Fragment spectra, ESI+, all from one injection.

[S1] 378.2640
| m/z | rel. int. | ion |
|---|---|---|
| 60.045 | 19 | C2H6NO+ |
| 67.055 | 36 | C5H7+ |
| 69.070 | 27 | C5H9+ |
| 72.045 | 17 | C3H6NO+ |
| 74.024 | 20 | C2H4NO2+ |
| 81.070 | 54 | C6H9+ |
| 82.065 | 26 | C5H8N+ |
| 83.086 | 19 | C6H11+ |
| 91.054 | 16 | C7H7+ |
| 93.070 | 18 | C7H9+ |
| 95.085 | 52 | C7H11+ |
| 100.039 | 46 | C4H6NO2+ |
| 107.085 | 25 | C8H11+ |
| 109.101 | 26 | C8H13+ |
| 110.060 | 20 | C6H8NO+ |
| 112.039 | 14 | C5H6NO2+ |
| 119.086 | 15 | C9H11+ |
| 121.101 | 37 | C9H13+ |
| 124.039 | 25 | C6H6NO2+ |
| 124.075 | 16 | C7H10NO+ |
| 131.086 | 21 | C10H11+ |
| 133.101 | 23 | C10H13+ |
| 135.117 | 26 | C10H15+ |
| 138.055 | 14 | C7H8NO2+ |
| 145.101 | 26 | C11H13+ |
| 159.116 | 14 | C12H15+ |
| 173.132 | 15 | C13H17+ |
| 257.227 | 35 | C19H29+ (loss of C3H7NO4) |
| 261.221 | 100 | C18H29O+ (loss of C4H7NO3) |
| 272.237 | 23 | C19H30N+ (loss of C3H6O4) |
| 274.254 | 24 | C19H32N+ (loss of C3H4O4) |
| 275.237 | 21 | C19H31O+ (loss of C3H5NO3) |
| 290.248 | 41 | C19H32NO+ (loss of C3H4O3) |
| 292.264 | 45 | C19H34NO+ (loss of C3H2O3) |
| 318.242 | 37 | C20H32NO2+ (loss of C2H4O2) |
| 336.254 | 23 | C20H34NO3+ (loss of C2H2O) |
What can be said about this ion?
The ion is C22H36NO4+. Estimated probability 0.99. Eluted at 8.7 min.

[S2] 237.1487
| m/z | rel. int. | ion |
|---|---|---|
| 69.070 | 9 | C5H9+ (loss of C9H12O3) |
| 79.055 | 3 |  |
| 83.086 | 6 | C6H11+ (loss of C8H10O3) |
| 93.070 | 7 | C7H9+ (loss of C7H12O3) |
| 95.086 | 4 |  |
| 97.065 | 4 | C6H9O+ (loss of C8H12O2) |
| 105.070 | 13 | C8H9+ (loss of C6H12O3) |
| 107.086 | 23 | C8H11+ (loss of C6H10O3) |
| 109.101 | 6 | C8H13+ (loss of C6H8O3) |
| 119.086 | 26 | C9H11+ (loss of C5H10O3) |
| 121.101 | 100 | C9H13+ (loss of C5H8O3) |
| 123.117 | 4 | C9H15+ (loss of C5H6O3) |
| 125.060 | 3 |  |
| 131.086 | 21 | C10H11+ (loss of C4H10O3) |
| 133.101 | 26 | C10H13+ (loss of C4H8O3) |
| 135.080 | 7 | C9H11O+ (loss of C5H10O2) |
| 135.117 | 14 | C10H15+ (loss of C4H6O3) |
| 145.065 | 7 |  |
| 145.101 | 10 | C11H13+ (loss of C3H8O3) |
| 147.117 | 10 | C11H15+ (loss of C3H6O3) |
| 149.096 | 5 | C10H13O+ (loss of C4H8O2) |
| 149.132 | 16 | C11H17+ (loss of C3H4O3) |
| 158.109 | 4 |  |
| 159.080 | 10 | C11H11O+ (loss of C3H10O2) |
| 159.117 | 11 | C12H15+ (loss of C2H6O3) |
| 161.133 | 56 | C12H17+ (loss of C2H4O3) |
| 162.140 | 10 |  |
| 163.075 | 27 | C10H11O2+ (loss of C4H10O) |
| 163.148 | 11 | C12H19+ (loss of C2H2O3) |
| 173.133 | 85 | C13H17+ (loss of CH2O2 + H2O) |
| 175.148 | 12 | C13H19+ (loss of CH2O3) |
| 177.091 | 28 | C11H13O2+ (loss of C3H8O) |
| 191.143 | 36 | C13H19O+ (loss of CH2O2) |
| 201.128 | 30 | C14H17O+ (loss of 2 H2O) |
| 219.138 | 74 | C14H19O2+ (loss of H2O) |
| 237.149 | 45 | C14H21O3+ (precursor) |
Best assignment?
The ion is C14H21O3+. Estimated probability 1.00. Eluted at 8.5 min.

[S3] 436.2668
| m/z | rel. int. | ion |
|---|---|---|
| 60.957 | 3 |  |
| 84.057 | 3 |  |
| 123.005 | 4 |  |
| 163.024 | 5 | C5H7O6+ |
| 164.032 | 71 | C6H7NNaO3+ |
| 277.214 | 56 | C16H30NaO2+ (loss of C6H9NO4) |
| 374.266 | 21 | C21H37NNaO3+ (loss of CH2O3) |
| 398.792 | 5 |  |
| 418.257 | 98 | C22H37NNaO5+ (loss of H2O) |
| 436.267 | 100 | C22H39NNaO6+ (precursor) |
Best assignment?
Ion C22H39NNaO6+, likely [M+Na]+ of C22H39NO6; structure open. Estimated probability 0.97. Eluted at 8.7 min.
Chance of each structure for C22H39NO6 [M+Na]+: CCCCCCC(O)CCCCCCC=CC(O)C1OC(=O)C(NC(C)=O)C1O (0.42); other (0.58)

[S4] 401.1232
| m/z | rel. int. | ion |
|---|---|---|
| 300.060 | 2 |  |
| 302.042 | 6 |  |
| 305.063 | 3 |  |
| 310.046 | 3 |  |
| 313.034 | 15 | C16H9O7+ (loss of C5H12O) |
| 316.059 | 2 |  |
| 317.066 | 31 | C16H13O7+ (loss of C5H8O) |
| 325.072 | 2 |  |
| 328.058 | 35 | C17H12O7+• |
| 331.081 | 12 | C17H15O7+ (loss of C4H6O) |
| 331.114 | 2 |  |
| 343.081 | 100 | C18H15O7+ (loss of C3H6O) |
| 383.113 | 5 | C21H19O7+ (loss of H2O) |
| 401.123 | 28 | C21H21O8+ (precursor) |
Which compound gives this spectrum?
Ion C21H21O8+, likely [M+H]+ of C21H20O8; structure open. Estimated probability 0.95. Eluted at 9.9 min.
Chance of each structure for C21H20O8 [M+H]+: COc1c2c(c(O)c3c(=O)c4c(OC)c(O)ccc4oc13)C1CCCC(C)(O2)O1 (0.27); COc1ccc(O)c2c(=O)c3c(O)c4c(c(OC)c3oc12)OC1(C)CCCC4O1 (in silico) (0.04); other (0.69)

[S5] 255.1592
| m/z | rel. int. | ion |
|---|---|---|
| 67.055 | 7 | C5H7+ (loss of C9H16O4) |
| 69.034 | 12 | C4H5O+ (loss of C10H18O3) |
| 69.070 | 8 | C5H9+ (loss of C9H14O4) |
| 81.070 | 16 | C6H9+ (loss of C8H14O4) |
| 83.086 | 11 | C6H11+ (loss of C8H12O4) |
| 93.070 | 9 | C7H9+ (loss of C7H14O4) |
| 95.086 | 15 | C7H11+ (loss of C7H12O4) |
| 107.086 | 18 | C8H11+ (loss of C6H12O4) |
| 109.101 | 28 | C8H13+ (loss of C6H10O4) |
| 111.080 | 6 | C7H11O+ (loss of C7H12O3) |
| 119.086 | 12 | C9H11+ (loss of C5H12O4) |
| 121.101 | 60 | C9H13+ (loss of C5H10O4) |
| 123.117 | 100 | C9H15+ (loss of C5H8O4) |
| 131.085 | 5 | C10H11+ (loss of C4H12O4) |
| 133.101 | 19 | C10H13+ (loss of C4H10O4) |
| 135.116 | 10 | C10H15+ (loss of C4H8O4) |
| 147.117 | 6 | C11H15+ (loss of C3H8O4) |
| 149.133 | 19 | C11H17+ (loss of C3H6O4) |
| 151.112 | 5 | C10H15O+ (loss of C4H8O3) |
| 151.148 | 16 | C11H19+ (loss of C3H4O4) |
| 159.118 | 5 | C12H15+ (loss of C2H8O4) |
| 161.132 | 15 | C12H17+ (loss of C2H6O4) |
| 163.075 | 8 |  |
| 163.148 | 10 | C12H19+ (loss of C2H4O4) |
| 173.133 | 50 | C13H17+ (loss of CH6O4) |
| 175.149 | 8 | C13H19+ (loss of CH4O4) |
| 177.091 | 6 | C11H13O2+ (loss of C3H10O2) |
| 179.143 | 42 | C12H19O+ (loss of C2H4O3) |
| 189.970 | 5 |  |
| 191.143 | 22 | C13H19O+ (loss of CH2O2 + H2O) |
| 195.137 | 5 | C12H19O2+ (loss of C2H4O2) |
| 201.127 | 9 | C14H17O+ (loss of 3 H2O) |
| 209.154 | 11 | C13H21O2+ (loss of CH2O2) |
| 219.138 | 31 | C14H19O2+ (loss of 2 H2O) |
| 237.148 | 10 | C14H21O3+ (loss of H2O) |
| 255.159 | 52 | C14H23O4+ (precursor) |
Identity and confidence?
The ion is C14H23O4+. Estimated probability 0.99. Eluted at 8.5 min.

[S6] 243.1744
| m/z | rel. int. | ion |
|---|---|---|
| 69.070 | 3 | C5H9+ (loss of C12H14O) |
| 95.086 | 4 | C7H11+ (loss of C10H12O) |
| 119.086 | 2 | C9H11+ (loss of C8H12O) |
| 131.085 | 3 | C10H11+ (loss of C7H12O) |
| 133.101 | 3 | C10H13+ (loss of C7H10O) |
| 143.085 | 8 | C11H11+ (loss of C6H12O) |
| 145.101 | 9 | C11H13+ (loss of C6H10O) |
| 149.096 | 3 | C10H13O+ (loss of C7H10) |
| 157.101 | 12 | C12H13+ (loss of C5H10O) |
| 159.117 | 12 | C12H15+ (loss of C5H8O) |
| 169.101 | 6 | C13H13+ (loss of C4H10O) |
| 171.117 | 3 | C13H15+ (loss of C4H8O) |
| 172.975 | 2 |  |
| 173.133 | 7 | C13H17+ (loss of C4H6O) |
| 183.117 | 17 | C14H15+ (loss of C3H8O) |
| 185.133 | 20 | C14H17+ (loss of C3H6O) |
| 199.148 | 16 | C15H19+ (loss of C2H4O) |
| 200.157 | 3 |  |
| 200.883 | 2 |  |
| 201.127 | 5 | C14H17O+ (loss of C3H6) |
| 201.164 | 11 | C15H21+ (loss of C2H2O) |
| 213.164 | 3 | C16H21+ (loss of CH2O) |
| 215.145 | 3 |  |
| 215.180 | 33 | C16H23+ (loss of CO) |
| 221.279 | 2 |  |
| 225.164 | 12 | C17H21+ (loss of H2O) |
| 243.174 | 100 | C17H23O+ (precursor) |
What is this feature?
The ion is C17H23O+. Estimated probability 0.99. Eluted at 9.9 min.

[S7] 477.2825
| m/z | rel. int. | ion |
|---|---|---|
| 85.065 | 12 | C5H9O+ |
| 99.080 | 6 | C6H11O+ |
| 121.062 | 4 | C6H10NaO+ |
| 205.120 | 6 | C11H18NaO2+ |
| 206.126 | 2 |  |
| 238.027 | 2 |  |
| 277.141 | 10 | C14H22NaO4+ |
| 303.193 | 3 |  |
| 313.214 | 2 |  |
| 331.223 | 3 |  |
| 375.215 | 5 | C20H32NaO5+ (loss of C5H10O2) |
| 385.271 | 10 | C23H38NaO3+ (loss of C2H4O4) |
| 397.271 | 3 |  |
| 401.268 | 3 |  |
| 403.283 | 5 |  |
| 415.282 | 92 | C24H40NaO4+ (loss of CH2O3) |
| 424.478 | 2 |  |
| 441.259 | 3 |  |
| 459.272 | 7 | C25H40NaO6+ (loss of H2O) |
| 477.282 | 100 | C25H42NaO7+ (precursor) |
What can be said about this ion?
Ion C25H42NaO7+, likely [M+Na]+ of C25H42O7; structure open. Estimated probability 0.96. Eluted at 8.5 min.
Chance of each structure for C25H42O7 [M+Na]+: CC=C(C)C(O)C(C)C=C(C)C(O)C(C)C=C(C)C(O)C(C)C=C(C)C(O)C(O)C(=O)O (0.31); GEX1Q4, COC(C(C)O)C(C)C1OC1(C)CC(C)C=CC=C(CO)C1OC(CC(=O)O)CCC1C (0.05); GEX1Q1, COC(C(C)O)C(C)C1OC1(C)CC(C)C=CC=C(C)C1OC(CC(=O)O)CC(O)C1C (0.04); other (0.60)

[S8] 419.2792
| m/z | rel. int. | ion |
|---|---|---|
| 67.055 | 34 | C5H7+ |
| 69.070 | 20 | C5H9+ |
| 81.070 | 16 | C6H9+ |
| 93.070 | 15 | C7H9+ |
| 95.049 | 100 | C6H7O+ |
| 95.086 | 50 | C7H11+ |
| 107.086 | 36 | C8H11+ |
| 109.065 | 24 | C7H9O+ |
| 109.101 | 60 | C8H13+ |
| 111.080 | 15 | C7H11O+ |
| 119.086 | 33 | C9H11+ |
| 121.101 | 59 | C9H13+ |
| 123.081 | 12 | C8H11O+ |
| 123.117 | 22 | C9H15+ |
| 125.096 | 11 | C8H13O+ |
| 133.101 | 53 | C10H13+ |
| 135.117 | 38 | C10H15+ |
| 137.096 | 18 | C9H13O+ |
| 137.132 | 12 | C10H17+ |
| 147.117 | 59 | C11H15+ |
| 149.096 | 13 | C10H13O+ |
| 149.132 | 34 | C11H17+ |
| 153.055 | 17 | C8H9O3+ |
| 155.070 | 19 | C8H11O3+ |
| 159.117 | 14 | C12H15+ |
| 161.132 | 15 | C12H17+ |
| 163.148 | 11 | C12H19+ |
| 173.132 | 29 | C13H17+ |
| 175.148 | 14 | C13H19+ |
| 185.133 | 17 | C14H17+ |
| 187.148 | 35 | C14H19+ |
| 189.164 | 86 | C14H21+ |
| 217.195 | 23 | C16H25+ |
| 245.190 | 11 | C17H25O+ (loss of C8H14O4) |
| 401.271 | 12 |  |
| 419.281 | 24 | C25H39O5+ (precursor) |
What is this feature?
The ion is C25H39O5+. Estimated probability 0.99. Eluted at 8.5 min.

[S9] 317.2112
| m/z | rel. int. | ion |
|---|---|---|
| 69.070 | 11 | C5H9+ |
| 83.086 | 9 | C6H11+ |
| 93.070 | 11 | C7H9+ |
| 95.086 | 16 | C7H11+ |
| 107.086 | 17 | C8H11+ |
| 109.101 | 19 | C8H13+ |
| 119.086 | 15 | C9H11+ (loss of C11H18O3) |
| 121.101 | 32 | C9H13+ (loss of C11H16O3) |
| 123.117 | 11 | C9H15+ (loss of C11H14O3) |
| 133.101 | 24 | C10H13+ (loss of C10H16O3) |
| 135.117 | 17 | C10H15+ (loss of C10H14O3) |
| 145.101 | 18 | C11H13+ (loss of C9H16O3) |
| 147.117 | 13 | C11H15+ (loss of C9H14O3) |
| 149.132 | 11 | C11H17+ (loss of C9H12O3) |
| 157.101 | 9 | C12H13+ (loss of C8H16O3) |
| 159.117 | 31 | C12H15+ (loss of C8H14O3) |
| 161.133 | 15 | C12H17+ (loss of C8H12O3) |
| 171.117 | 18 | C13H15+ (loss of C7H14O3) |
| 173.132 | 40 | C13H17+ (loss of C7H12O3) |
| 177.091 | 10 | C11H13O2+ (loss of C9H16O) |
| 185.133 | 19 | C14H17+ (loss of C6H12O3) |
| 187.148 | 48 | C14H19+ (loss of C6H10O3) |
| 191.106 | 8 | C12H15O2+ (loss of C8H14O) |
| 197.132 | 12 | C15H17+ (loss of C5H12O3) |
| 199.148 | 11 | C15H19+ (loss of C5H10O3) |
| 201.164 | 17 | C15H21+ (loss of C5H8O3) |
| 211.148 | 10 | C16H19+ (loss of C4H10O3) |
| 227.180 | 23 | C17H23+ (loss of C3H6O3) |
| 229.123 | 9 | C15H17O2+ (loss of C5H12O) |
| 241.195 | 19 | C18H25+ (loss of C2H4O3) |
| 242.203 | 24 | C18H26+• |
| 253.194 | 12 | C19H25+ (loss of CH2O2 + H2O) |
| 271.206 | 12 | C19H27O+ (loss of CH2O2) |
| 281.190 | 8 | C20H25O+ (loss of 2 H2O) |
| 299.200 | 41 | C20H27O2+ (loss of H2O) |
| 317.211 | 100 | C20H29O3+ (precursor) |
What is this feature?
The ion is C20H29O3+. Estimated probability 1.00. Eluted at 8.5 min.

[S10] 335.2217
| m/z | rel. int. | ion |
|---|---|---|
| 67.055 | 40 | C5H7+ |
| 69.070 | 18 | C5H9+ |
| 81.070 | 13 | C6H9+ |
| 83.086 | 18 | C6H11+ |
| 95.049 | 100 | C6H7O+ |
| 95.085 | 31 | C7H11+ |
| 97.065 | 18 | C6H9O+ |
| 107.085 | 31 | C8H11+ |
| 109.065 | 21 | C7H9O+ |
| 109.101 | 71 | C8H13+ |
| 119.085 | 21 | C9H11+ |
| 121.101 | 82 | C9H13+ |
| 123.117 | 38 | C9H15+ |
| 127.076 | 12 |  |
| 133.101 | 50 | C10H13+ |
| 135.117 | 41 | C10H15+ |
| 145.101 | 14 | C11H13+ (loss of C9H18O4) |
| 147.117 | 45 | C11H15+ (loss of C9H16O4) |
| 149.133 | 28 | C11H17+ (loss of C9H14O4) |
| 153.054 | 27 | C8H9O3+ (loss of C12H22O) |
| 159.117 | 15 | C12H15+ (loss of C8H16O4) |
| 161.132 | 40 | C12H17+ (loss of C8H14O4) |
| 163.148 | 19 | C12H19+ (loss of C8H12O4) |
| 171.117 | 15 |  |
| 173.133 | 20 | C13H17+ (loss of C7H14O4) |
| 175.148 | 20 | C13H19+ (loss of C7H12O4) |
| 185.132 | 21 |  |
| 187.148 | 16 | C14H19+ (loss of C6H12O4) |
| 189.163 | 16 | C14H21+ (loss of C6H10O4) |
| 201.164 | 20 | C15H21+ (loss of C5H10O4) |
| 203.179 | 57 |  |
| 227.180 | 16 |  |
| 260.214 | 13 |  |
| 299.200 | 25 | C20H27O2+ (loss of 2 H2O) |
| 317.212 | 23 | C20H29O3+ (loss of H2O) |
| 335.220 | 97 | C20H31O4+ (precursor) |
Identity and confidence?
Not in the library, but it fragments like a known compound (CC1=CCC(C(C)(C)O)CCC(C)=CCCC(C(=O)O)=CCC1) offset by +13.9793 = +O -H2. Ion C20H31O4+, neutral C20H30O4. The formula is firmer than the structure. Eluted at 8.4 min.

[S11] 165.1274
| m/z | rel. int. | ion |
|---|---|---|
| 55.055 | 5 | C4H7+ (loss of C7H10O) |
| 57.034 | 4 | C3H5O+ (loss of C8H12) |
| 57.070 | 13 | C4H9+ (loss of C7H8O) |
| 59.050 | 6 | C3H7O+ (loss of C8H10) |
| 67.055 | 6 | C5H7+ (loss of C6H10O) |
| 69.033 | 3 |  |
| 69.070 | 20 | C5H9+ (loss of C6H8O) |
| 71.049 | 4 | C4H7O+ (loss of C7H10) |
| 79.054 | 3 |  |
| 81.070 | 30 | C6H9+ (loss of C5H8O) |
| 83.061 | 2 |  |
| 83.086 | 8 | C6H11+ (loss of C5H6O) |
| 84.960 | 6 |  |
| 91.054 | 4 | C7H7+ (loss of C4H10O) |
| 93.070 | 10 | C7H9+ (loss of C4H8O) |
| 95.049 | 6 | C6H7O+ (loss of C5H10) |
| 95.086 | 70 | C7H11+ (loss of C4H6O) |
| 101.025 | 2 |  |
| 102.970 | 3 |  |
| 105.070 | 9 | C8H9+ (loss of C3H8O) |
| 107.060 | 5 |  |
| 107.085 | 44 | C8H11+ (loss of C3H6O) |
| 109.065 | 31 | C7H9O+ (loss of C4H8) |
| 109.101 | 21 | C8H13+ (loss of C3H4O) |
| 119.086 | 20 | C9H11+ (loss of C2H6O) |
| 121.101 | 37 | C9H13+ (loss of C2H4O) |
| 123.080 | 47 | C8H11O+ (loss of C3H6) |
| 123.117 | 35 | C9H15+ (loss of C2H2O) |
| 135.117 | 12 | C10H15+ (loss of CH2O) |
| 137.096 | 15 | C9H13O+ (loss of C2H4) |
| 137.133 | 81 | C10H17+ (loss of CO) |
| 141.978 | 3 |  |
| 147.080 | 6 |  |
| 147.117 | 18 | C11H15+ (loss of H2O) |
| 148.087 | 5 |  |
| 165.127 | 100 | C11H17O+ (precursor) |
What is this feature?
The ion is C11H17O+. Estimated probability 1.00. Eluted at 8.5 min.

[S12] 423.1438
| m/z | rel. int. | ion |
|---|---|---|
| 159.044 | 10 | C10H7O2+ |
| 159.081 | 7 | C11H11O+ |
| 161.059 | 10 | C10H9O2+ |
| 179.034 | 6 | C9H7O4+ |
| 187.039 | 10 | C11H7O3+ |
| 189.055 | 50 | C11H9O3+ |
| 189.091 | 23 | C12H13O2+ |
| 191.107 | 6 | C12H15O2+ |
| 203.106 | 8 | C13H15O2+ |
| 205.049 | 6 | C11H9O4+ |
| 217.086 | 13 | C13H13O3+ |
| 275.107 | 9 | C19H15O2+ (loss of C5H8O5) |
| 287.107 | 13 | C20H15O2+ (loss of C4H8O5) |
| 289.085 | 8 | C19H13O3+ (loss of C5H10O4) |
| 290.130 | 9 |  |
| 291.102 | 8 | C19H15O3+ (loss of C5H8O4) |
| 301.122 | 13 | C21H17O2+ (loss of C3H6O5) |
| 303.102 | 27 | C20H15O3+ (loss of C4H8O4) |
| 304.073 | 8 |  |
| 304.109 | 9 |  |
| 305.154 | 7 | C21H21O2+ (loss of C3H2O5) |
| 307.098 | 7 | C19H15O4+ (loss of C5H8O3) |
| 317.117 | 9 | C21H17O3+ (loss of C3H6O4) |
| 318.125 | 23 | C21H18O3+• |
| 319.097 | 28 | C20H15O4+ (loss of C4H8O3) |
| 331.096 | 22 | C21H15O4+ (loss of C3H8O3) |
| 332.105 | 11 | C21H16O4+• |
| 333.148 | 22 | C22H21O3+ (loss of C2H2O4) |
| 344.104 | 26 | C22H16O4+• |
| 346.120 | 25 | C22H18O4+• |
| 349.144 | 7 | C22H21O4+ (loss of C2H2O3) |
| 359.128 | 10 | C23H19O4+ (loss of CH2O2 + H2O) |
| 361.143 | 58 | C23H21O4+ (loss of CH2O3) |
| 377.138 | 100 | C23H21O5+ (loss of CH2O2) |
| 405.133 | 59 | C24H21O6+ (loss of H2O) |
| 423.144 | 16 | C24H23O7+ (precursor) |
What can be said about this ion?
Ion C24H23O7+, likely [M+H]+ of C24H22O7; structure open. Estimated probability 0.84. Eluted at 9.0 min.

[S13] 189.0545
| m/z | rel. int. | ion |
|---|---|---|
| 52.042 | 3 |  |
| 59.901 | 2 |  |
| 105.070 | 6 | C8H9+ (loss of C3O3) |
| 133.064 | 4 | C9H9O+ (loss of C2O2) |
| 147.044 | 3 | C9H7O2+ (loss of C2H2O) |
| 150.939 | 4 |  |
| 159.080 | 4 |  |
| 161.060 | 44 | C10H9O2+ (loss of CO) |
| 178.933 | 3 |  |
| 189.054 | 100 | C11H9O3+ (precursor) |
Best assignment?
The ion is C11H9O3+. Estimated probability 1.00. Eluted at 9.0 min.

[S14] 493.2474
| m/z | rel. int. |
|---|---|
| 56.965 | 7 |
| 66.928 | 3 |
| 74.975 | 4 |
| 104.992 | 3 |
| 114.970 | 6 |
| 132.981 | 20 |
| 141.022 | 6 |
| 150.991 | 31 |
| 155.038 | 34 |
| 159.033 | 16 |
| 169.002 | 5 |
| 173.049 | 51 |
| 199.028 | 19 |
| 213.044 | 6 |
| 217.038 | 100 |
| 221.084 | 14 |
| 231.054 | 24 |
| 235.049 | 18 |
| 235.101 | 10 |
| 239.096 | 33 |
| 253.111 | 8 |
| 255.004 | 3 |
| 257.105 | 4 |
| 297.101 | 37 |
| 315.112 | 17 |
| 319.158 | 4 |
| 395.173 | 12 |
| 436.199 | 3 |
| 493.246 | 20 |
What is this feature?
Not annotated. Eluted at 8.4 min.

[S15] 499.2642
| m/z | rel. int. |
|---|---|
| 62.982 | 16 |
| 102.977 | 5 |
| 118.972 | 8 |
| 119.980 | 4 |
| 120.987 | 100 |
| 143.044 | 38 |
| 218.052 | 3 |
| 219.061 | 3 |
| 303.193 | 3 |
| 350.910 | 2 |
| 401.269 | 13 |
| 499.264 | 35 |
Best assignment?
No annotation. Eluted at 8.4 min.

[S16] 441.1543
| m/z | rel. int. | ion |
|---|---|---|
| 159.044 | 20 | C10H7O2+ |
| 161.060 | 13 | C10H9O2+ |
| 187.039 | 3 | C11H7O3+ |
| 189.055 | 100 | C11H9O3+ |
| 189.090 | 9 | C12H13O2+ |
| 191.107 | 7 | C12H15O2+ |
| 203.107 | 3 | C13H15O2+ |
| 215.034 | 7 | C12H7O4+ |
| 217.086 | 9 | C13H13O3+ |
| 233.044 | 5 | C12H9O5+ |
| 251.055 | 4 | C12H11O6+ (loss of C12H14O2) |
| 287.106 | 2 | C20H15O2+ (loss of C4H10O6) |
| 301.120 | 2 |  |
| 303.103 | 3 |  |
| 318.125 | 3 |  |
| 319.097 | 5 | C20H15O4+ (loss of C4H10O4) |
| 331.098 | 3 | C21H15O4+ (loss of C3H10O4) |
| 333.149 | 3 | C22H21O3+ (loss of C2H4O5) |
| 344.105 | 3 |  |
| 346.121 | 4 |  |
| 361.144 | 12 | C23H21O4+ (loss of CH4O4) |
| 377.139 | 21 | C23H21O5+ (loss of CH2O2 + H2O) |
| 378.146 | 5 |  |
| 405.133 | 22 | C24H21O6+ (loss of 2 H2O) |
| 423.144 | 13 | C24H23O7+ (loss of H2O) |
What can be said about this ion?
[M+H]+ of auranticin A (C24H24O8); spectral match. CC=C(C)c1cc(OC)c(C)c2c1Oc1c(CO)c(O)cc(C(C)=CC(=O)O)c1C(=O)O2. Eluted at 9.0 min.

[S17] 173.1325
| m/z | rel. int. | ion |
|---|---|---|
| 56.965 | 1 |  |
| 67.054 | 1 | C5H7+ (loss of C8H10) |
| 69.034 | 1 |  |
| 79.055 | 1 |  |
| 81.070 | 1 |  |
| 91.055 | 1 |  |
| 99.003 | 1 |  |
| 100.024 | 1 |  |
| 105.070 | 2 | C8H9+ (loss of C5H8) |
| 117.070 | 1 |  |
| 119.086 | 4 | C9H11+ (loss of C4H6) |
| 122.019 | 4 |  |
| 129.070 | 1 | C10H9+ (loss of C3H8) |
| 131.086 | 22 | C10H11+ (loss of C3H6) |
| 132.003 | 1 |  |
| 133.102 | 1 |  |
| 143.086 | 4 | C11H11+ (loss of C2H6) |
| 144.093 | 2 |  |
| 145.101 | 12 | C11H13+ (loss of C2H4) |
| 150.014 | 5 |  |
| 158.109 | 17 | C12H14+• |
| 171.117 | 1 |  |
| 173.133 | 100 | C13H17+ (precursor) |
Identity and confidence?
The ion is C13H17+. Estimated probability 1.00. Eluted at 8.5 min.
Chance of each structure: 4,6,7-trimethyl-1,2,3,4-tetrahydronaphthalen-1-ol, Cc1cc2c(cc1C)C(O)CCC2C as [M+H-H2O]+ (0.05); 2,2,4,7-tetramethyl-1,3-dihydroinden-1-ol, Cc1ccc(C)c2c1CC(C)(C)C2O as [M+H-H2O]+ (0.04); 1,1,6-Trimethyl-1,2-dihydronaphthalene, Cc1ccc2c(c1)C=CCC2(C)C as [M+H]+ (0.03); other (0.88)

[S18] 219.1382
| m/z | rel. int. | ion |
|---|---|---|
| 69.070 | 4 | C5H9+ (loss of C9H10O2) |
| 83.086 | 4 |  |
| 91.054 | 2 |  |
| 95.086 | 2 |  |
| 105.070 | 7 | C8H9+ (loss of C6H10O2) |
| 107.085 | 4 | C8H11+ (loss of C6H8O2) |
| 117.070 | 3 |  |
| 119.085 | 20 | C9H11+ (loss of C5H8O2) |
| 121.101 | 8 | C9H13+ (loss of C5H6O2) |
| 125.060 | 3 |  |
| 131.086 | 18 | C10H11+ (loss of C4H8O2) |
| 133.101 | 24 | C10H13+ (loss of C4H6O2) |
| 135.080 | 2 |  |
| 143.086 | 4 |  |
| 145.065 | 3 |  |
| 145.101 | 8 | C11H13+ (loss of C3H6O2) |
| 147.117 | 4 |  |
| 149.060 | 5 | C9H9O2+ (loss of C5H10) |
| 154.942 | 2 |  |
| 158.110 | 8 |  |
| 159.081 | 4 | C11H11O+ (loss of C3H8O) |
| 159.117 | 10 | C12H15+ (loss of C2H4O2) |
| 163.076 | 18 | C10H11O2+ (loss of C4H8) |
| 172.952 | 4 |  |
| 173.049 | 5 |  |
| 173.133 | 100 | C13H17+ (loss of CH2O2) |
| 175.148 | 13 | C13H19+ (loss of CO2) |
| 177.091 | 11 | C11H13O2+ (loss of C3H6) |
| 186.104 | 2 |  |
| 191.143 | 5 | C13H19O+ (loss of CO) |
| 201.127 | 27 | C14H17O+ (loss of H2O) |
| 219.138 | 63 | C14H19O2+ (precursor) |
Annotation?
The ion is C14H19O2+. Estimated probability 1.00. Eluted at 8.5 min.

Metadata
Acquired on: Q Exactive
Study design: A library of natural product samples arranged in multi-well plates was profiled by LC-MS/MS in positive mode on a Q Exactive for GNPS spectral library building. No treatment comparison is designed.
Preparation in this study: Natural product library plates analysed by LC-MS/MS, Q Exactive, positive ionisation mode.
Sample metadata: material: natural product library plate; method: Q Exactive, positive mode
Title: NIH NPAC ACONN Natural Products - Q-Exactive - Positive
